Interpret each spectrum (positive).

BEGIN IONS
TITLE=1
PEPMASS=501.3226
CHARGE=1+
285.2214 13 C20H29O+
229.1587 15 C16H21O+
215.1433 38 C15H19O+
187.1483 12 C14H19+
175.1118 100 C12H15O+
173.1326 20 C13H17+
173.0965 16 C12H13O+
157.1014 34 C12H13+
133.1012 32 C10H13+
131.0855 26 C10H11+
END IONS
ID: Ion formula C30H45O6+; adduct and structure open. Confidence 0.99. It comes off at 5.2 min.

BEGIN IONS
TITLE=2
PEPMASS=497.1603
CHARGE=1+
479.1488 33 C30H23O6+ (H2O lost)
465.1334 19 C29H21O6+ (CH4O lost)
447.1228 39 C29H19O5+ (CH6O2 lost)
387.0867 22 C23H15O6+ (C7H10O lost)
375.0862 24 C22H15O6+ (C8H10O lost)
361.0710 29 C21H13O6+ (C9H12O lost)
343.0603 100 C21H11O5+ (C9H14O2 lost)
283.0237 14
155.0701 10 C8H11O3+
105.0335 13 C7H5O+
END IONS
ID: Likely formula C30H24O7 ([M+H]+, ion C30H25O7+). Confidence 0.92. It comes off at 5.2 min.

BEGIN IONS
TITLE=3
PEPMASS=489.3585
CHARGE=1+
453.3369 29 C30H45O3+ (2 H2O lost)
251.1643 100 C15H23O3+
249.1485 26 C15H21O3+
203.1795 56 C15H23+
195.1015 36 C11H15O3+
167.1067 34 C10H15O2+
147.1168 29 C11H15+
121.1012 28
109.1012 22 C8H13+
95.0856 24 C7H11+
END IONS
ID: Ion formula C30H49O5+; adduct and structure open. Confidence 1.00. It comes off at 5.2 min.

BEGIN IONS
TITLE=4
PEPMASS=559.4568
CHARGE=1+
271.2269 37 C16H31O3+
253.2162 100 C16H29O2+
235.2058 94 C16H27O+
217.1953 89 C16H25+
135.1169 40 C10H15+
121.1012 45
97.1012 51 C7H13+
95.0856 55 C7H11+
83.0856 35 C6H11+
81.0701 40 C6H9+
END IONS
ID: Likely formula C32H62O7 ([M+H]+, ion C32H63O7+). Confidence 0.94. It comes off at 5.2 min.
Possible structures for C32H62O7 [M+H]+ (probability): 0.17 O=C(O)CCCCCCCCC(O)CCCCCCOC(=O)CCCCCCCCC(O)CCCCCCO; 0.06 O=C(O)CCCCCCCCC(CCCCCCO)OC(=O)CCCCCCCCC(O)CCCCCCO; 0.77 none of these

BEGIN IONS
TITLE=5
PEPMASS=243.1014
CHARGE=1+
243.1015 100 C15H15O3+ (precursor)
215.1067 1 C14H15O2+ (CO lost)
211.0753 4 C14H11O2+ (CH4O lost)
183.0804 16 C13H11O+ (C2H4O2 lost)
165.0699 3 C13H9+ (C2H6O3 lost)
165.0546 4 C9H9O3+ (C6H6 lost)
155.0855 17 C12H11+ (C3H4O3 lost)
153.0699 2 C12H9+ (C3H6O3 lost)
131.0491 2 C9H7O+ (C6H8O2 lost)
105.0335 30 C7H5O+ (C8H10O2 lost)
END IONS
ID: Ion formula C15H15O3+; adduct and structure open. Confidence 1.00. It comes off at 5.3 min.

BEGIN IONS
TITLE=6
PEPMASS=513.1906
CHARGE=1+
359.1280 100 C23H19O4+ (C8H10O3 lost)
267.0652 3
255.0651 20 C15H11O4+
243.1016 90 C15H15O3+
211.0755 3
183.0805 11 C13H11O+
155.0855 7 C12H11+
131.0491 12 C9H7O+
105.0335 20 C7H5O+
91.0543 14 C7H7+
END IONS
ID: Likely formula C31H28O7 ([M+H]+, ion C31H29O7+). Class: Diarylheptanoids. Confidence 0.94. It comes off at 5.3 min.
Possible structures for C31H28O7 [M+H]+ (probability): 0.10 COc1cc(O)c(C(c2ccccc2)c2c(O)c(C)c(O)c3c2OC(c2ccccc2)CC3=O)c(O)c1C; 0.90 none of these

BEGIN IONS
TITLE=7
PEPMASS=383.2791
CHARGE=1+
277.2162 100
135.1168 64 C10H15+
133.1011 47 C10H13+
121.1012 89
109.1013 56 C8H13+
107.0854 47 C8H11+
95.0857 59 C7H11+
93.0698 57 C7H9+
91.0544 37 C7H7+
81.0701 73 C6H9+
END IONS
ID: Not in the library, but it fragments like MG 18:3 offset by +30.0106 = +CH2O. So [M+H]+ of C22H38O5. Treat the relationship as a lead only. It comes off at 5.3 min.

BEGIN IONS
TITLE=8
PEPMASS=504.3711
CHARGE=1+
469.3334 18 C30H45O4+ (H2O + NH3 lost)
451.3221 17 C30H43O3+ (2 H2O + NH3 lost)
251.1641 87 C15H23O3+
219.1748 14 C15H23O+
201.1638 34 C15H21+
195.1015 26 C11H15O3+
167.1068 30 C10H15O2+
159.1170 13 C12H15+
145.1013 100 C11H13+
121.1012 23
END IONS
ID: Likely formula C30H46O5 ([M+NH4]+, ion C30H50NO5+). Confidence 0.97. It comes off at 5.3 min.

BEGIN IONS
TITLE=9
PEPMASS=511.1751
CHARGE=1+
493.1647 44 C31H25O6+ (H2O lost)
479.1487 27 C30H23O6+ (CH4O lost)
461.1383 43 C30H21O5+ (CH6O2 lost)
401.1019 22 C24H17O6+ (C7H10O lost)
389.1019 30 C23H17O6+ (C8H10O lost)
375.0865 30 C22H15O6+ (C9H12O lost)
357.0759 100 C22H13O5+ (C9H14O2 lost)
321.1119 21 C20H17O4+ (C11H10O3 lost)
297.0393 20 C16H9O6+
105.0335 16 C7H5O+
END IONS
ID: Likely formula C31H26O7 ([M+H]+, ion C31H27O7+). Confidence 0.93. It comes off at 5.3 min.

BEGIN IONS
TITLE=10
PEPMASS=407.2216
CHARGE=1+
407.2218 60 C26H31O4+ (precursor)
325.1437 3
297.1119 20 C18H17O4+ (C8H14 lost)
295.0598 5
283.0963 100 C17H15O4+ (C9H16 lost)
271.0963 3
197.0445 28
193.0495 9 C10H9O4+
179.0339 37 C9H7O4+
81.0701 4 C6H9+
END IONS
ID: Likely formula C26H30O4 ([M+H]+, ion C26H31O4+). Confidence 0.96. It comes off at 5.3 min.
Possible structures for C26H30O4 [M+H]+ (probability): 0.10 8-geranylpinostrobin, COc1cc(O)c2c(c1CC=C(C)CCC=C(C)C)OC(c1ccccc1)CC2=O; 0.90 none of these

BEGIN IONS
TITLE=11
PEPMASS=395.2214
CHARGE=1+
395.2200 28 C25H31O4+ (precursor)
377.2091 4 C25H29O3+ (H2O lost)
259.0963 12 C15H15O4+ (C10H16 lost)
241.0860 32 C15H13O3+ (C10H18O lost)
227.0704 100 C14H11O3+ (C11H20O lost)
217.0863 8 C13H13O3+ (C12H18O lost)
213.0910 37 C14H13O2+ (C11H18O2 lost)
199.0754 18 C13H11O2+ (C12H20O2 lost)
181.0645 4
151.0388 5 C8H7O3+
END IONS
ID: Ion formula C25H31O4+; adduct and structure open. Confidence 0.99. It comes off at 5.4 min.

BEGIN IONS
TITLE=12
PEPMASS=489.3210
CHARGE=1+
471.3107 16 C29H43O5+ (H2O lost)
453.2992 25 C29H41O4+ (2 H2O lost)
251.1278 100 C14H19O4+
251.0915 41 C13H15O5+
233.1171 54 C14H17O3+
233.0815 24 C13H13O4+
203.1797 21 C15H23+
161.1326 11 C12H17+
147.1169 15 C11H15+
135.0804 11 C9H11O+
END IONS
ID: Ion formula C29H45O6+; adduct and structure open. Confidence 0.99. It comes off at 5.4 min.

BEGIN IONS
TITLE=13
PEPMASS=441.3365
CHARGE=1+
441.3367 100 C29H45O3+ (precursor)
423.3249 23 C29H43O2+ (H2O lost)
303.1945 15 C19H27O3+ (C10H18 lost)
301.1796 69 C19H25O3+ (C10H20 lost)
121.1010 15
109.1012 16 C8H13+
107.0856 15 C8H11+
95.0856 20 C7H11+
83.0857 17 C6H11+
81.0700 14 C6H9+
END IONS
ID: Ion formula C29H45O3+; adduct and structure open. Confidence 1.00. It comes off at 5.5 min.

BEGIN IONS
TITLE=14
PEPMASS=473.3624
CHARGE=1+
251.1642 100 C15H23O3+
205.1954 34 C15H25+
195.1017 24 C11H15O3+
167.1068 21 C10H15O2+
149.1326 56 C11H17+
135.1169 21 C10H15+
121.1012 33
109.1013 29 C8H13+
107.0856 20 C8H11+
95.0856 25 C7H11+
END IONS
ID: Level 3: related to the [M+H-H2O]+ ion of Asiatic Acid, CC1CCC2(C(=O)O)CCC3(C)C(=CCC4C5(C)CC(O)C(O)C(C)(CO)C5CCC43C)C2C1C, with +H2 (+2.0157 Da). That gives C30H49O4+. Probably two more hydrogens (a reduced form); the site is not known. Treat the relationship as a lead only. It comes off at 5.6 min.

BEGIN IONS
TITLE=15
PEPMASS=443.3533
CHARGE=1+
443.3531 100 C29H47O3+ (precursor)
425.3421 25 C29H45O2+ (H2O lost)
407.3304 9 C29H43O+ (2 H2O lost)
317.2482 12 C21H33O2+ (C8H14O lost)
275.1628 9 C17H23O3+ (C12H24 lost)
109.1013 10 C8H13+
107.0856 16 C8H11+
95.0856 11 C7H11+
83.0857 10 C6H11+
81.0700 11 C6H9+
END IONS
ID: Ion formula C29H47O3+; adduct and structure open. Class: Steroids and steroid derivatives. Confidence 0.99. It comes off at 5.6 min.
Possible structures for C29H46O3 [M+H]+ (probability): 0.10 7-dehydroporiferasterol peroxide, CCC(C=CC(C)C1CCC2C1(C)CCC1C23C=CC2(CC(O)CCC12C)OO3)C(C)C; 0.90 none of these

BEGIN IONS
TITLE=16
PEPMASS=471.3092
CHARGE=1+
471.3085 8 C29H43O5+ (precursor)
453.2983 12 C29H41O4+ (H2O lost)
251.1278 100 C14H19O4+
233.1173 42 C14H17O3+
215.1797 6 C16H23+
203.1796 14 C15H23+
195.0652 11 C10H11O4+
147.1169 11 C11H15+
119.0856 7 C9H11+
105.0699 6 C8H9+
END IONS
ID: Ion formula C29H43O5+; adduct and structure open. Confidence 1.00. It comes off at 5.7 min.

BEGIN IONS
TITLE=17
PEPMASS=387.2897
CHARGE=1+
387.2897 57 C25H39O3+ (precursor)
331.2266 8 C21H31O3+ (C4H8 lost)
251.1642 100 C15H23O3+ (C10H16 lost)
195.1016 31 C11H15O3+ (C14H24 lost)
177.0911 10 C11H13O2+
167.1068 26 C10H15O2+
137.1325 13 C10H17+
125.0962 7 C8H13O+
121.1012 9
81.0701 20 C6H9+
END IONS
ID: Likely formula C25H38O3 ([M+H]+, ion C25H39O3+). Confidence 0.96. It comes off at 5.9 min.
Possible structures for C25H38O3 [M+H]+ (probability): 0.15 CC(C)CC(CC1=CCC2CC1C2(C)C)C1C(=O)C(C)(C)C(=O)C(C)(C)C1=O; 0.09 C=CC1(CCC=C(C)C)CC(CC(C)C)C2=C(O1)C(C)(C)C(=O)C(C)(C)C2=O; 0.08 CC(C)CC1CC2(CCC3CC2C3(C)C)OC2=C1C(=O)C(C)(C)C(=O)C2(C)C; 0.06 CC(C)CC1CC2(CC3CC(C2)C3(C)C)OC2=C1C(=O)C(C)(C)C(=O)C2(C)C; 0.05 CC(C)CC1C2=C(OC3(C)C=CC(C(C)C)CC13)C(C)(C)C(=O)C(C)(C)C2=O; 0.57 none of these

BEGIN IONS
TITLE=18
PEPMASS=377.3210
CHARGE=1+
377.3196 100 C28H41+ (precursor)
293.2259 34 C22H29+ (C6H12 lost)
253.1949 46 C19H25+ (C9H16 lost)
252.1866 50 C19H24+•
251.1791 76 C19H23+ (C9H18 lost)
183.1172 35 C14H15+ (C14H26 lost)
157.1014 38 C12H13+
125.1328 26 C9H17+
83.0857 79 C6H11+
81.0700 53 C6H9+
END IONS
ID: Ion formula C28H41+; adduct and structure open. Confidence 0.94. It comes off at 6.5 min.
Possible structures (probability): 0.10 CC(C)C(C)C=CC(C)C1CCC2C3=CC=C4C=CCCC4(C)C3=CCC21C as [M+H]+; 0.03 1alpha-hydroxyvitamin D2, C=C1C(=CC=C2CCCC3(C)C2CCC3C(C)C=CC(C)C(C)C)CC(O)CC1O as [M+H-2H2O]+; 0.87 none of these

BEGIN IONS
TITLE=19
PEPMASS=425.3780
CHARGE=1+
425.3796 16 C30H49O+ (precursor)
233.1900 8 C16H25O+ (C14H24 lost)
219.1745 100 C15H23O+
201.1632 3
177.1639 19 C13H21+
175.1480 6 C13H19+
161.1326 3
123.1168 3
109.1016 5 C8H13+
95.0854 3
END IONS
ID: Ion formula C30H49O+; adduct and structure open. Confidence 1.00. It comes off at 6.9 min.

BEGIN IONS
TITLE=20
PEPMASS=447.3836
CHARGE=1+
429.3728 20 C29H49O2+ (H2O lost)
181.0863 4 C10H13O3+
177.0909 2
165.0911 100 C10H13O2+
163.1117 4 C11H15O+
163.0755 22 C10H11O2+
149.0964 2
139.0751 2
135.0805 28 C9H11O+
107.0856 9 C8H11+
END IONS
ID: Ion formula C29H51O3+; adduct and structure open. Confidence 1.00. It comes off at 6.9 min.

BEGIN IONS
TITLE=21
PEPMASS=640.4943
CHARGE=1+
623.4669 66 C40H63O5+ (NH3 lost)
605.4570 100 C40H61O4+ (H2O + NH3 lost)
579.4761 19 C39H63O3+ (CH3NO2 lost)
577.4633 7 C39H61O3+ (CH5NO2 lost)
539.3740 8 C34H51O5+ (C6H15N lost)
357.1682 4 C21H25O5+
339.1593 13 C21H23O4+
313.1801 19 C20H25O3+
311.1640 12 C20H23O3+
163.1122 31 C11H15O+
END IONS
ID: Tentative composition C40H66NO5+. Confidence 0.60. It comes off at 7.5 min.

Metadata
The study covers: Pseudomonas, Bacillus, Melon
Mass spectrometer: Q Exactive
Study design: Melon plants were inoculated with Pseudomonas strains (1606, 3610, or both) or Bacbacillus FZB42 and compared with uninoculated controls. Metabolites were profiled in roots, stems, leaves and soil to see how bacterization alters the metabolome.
Sample metadata: material: soil; treatment: Pseudomonas 1606 and 3610 together
Data set: bacterized plants
